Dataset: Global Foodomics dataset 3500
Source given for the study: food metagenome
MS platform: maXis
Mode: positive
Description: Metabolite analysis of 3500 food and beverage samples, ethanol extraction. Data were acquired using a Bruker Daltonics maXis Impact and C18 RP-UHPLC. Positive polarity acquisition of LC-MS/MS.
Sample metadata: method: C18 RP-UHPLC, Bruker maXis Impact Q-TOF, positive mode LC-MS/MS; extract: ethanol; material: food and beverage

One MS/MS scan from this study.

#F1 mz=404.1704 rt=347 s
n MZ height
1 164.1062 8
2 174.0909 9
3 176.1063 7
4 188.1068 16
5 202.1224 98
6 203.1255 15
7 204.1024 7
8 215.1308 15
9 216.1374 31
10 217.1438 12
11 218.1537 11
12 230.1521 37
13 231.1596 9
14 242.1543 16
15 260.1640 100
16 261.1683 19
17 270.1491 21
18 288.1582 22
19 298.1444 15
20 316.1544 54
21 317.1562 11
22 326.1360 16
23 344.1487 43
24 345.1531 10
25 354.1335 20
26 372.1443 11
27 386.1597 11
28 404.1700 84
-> Likely formula C21H25NO7 ([M+H]+, ion C21H26NO7+).
Fragment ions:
- m/z 164.1062 C10H14NO+
- m/z 174.0909 C11H12NO+
- m/z 176.1063 C11H14NO+
- m/z 188.1068 C12H14NO+
- m/z 204.1024 C12H14NO2+
- m/z 216.1374 C14H18NO+
- m/z 217.1438 C11H21O4+
- m/z 218.1537 C14H20NO+
- m/z 230.1521 C15H20NO+
- m/z 242.1543 C16H20NO+
- m/z 260.1640 C16H22NO2+
- m/z 270.1491 C17H20NO2+
- m/z 288.1582 C17H22NO3+
- m/z 298.1444 C18H20NO3+
- m/z 316.1544 C18H22NO4+ (C3H4O3 lost)
- m/z 326.1360 C19H20NO4+ (C2H6O3 lost)
- m/z 344.1487 C19H22NO5+ (C2H4O2 lost)
- m/z 354.1335 C20H20NO5+ (CH6O2 lost)
- m/z 372.1443 C20H22NO6+ (CH4O lost)
- m/z 386.1597 C21H24NO6+ (H2O lost)
- m/z 404.1700 precursor
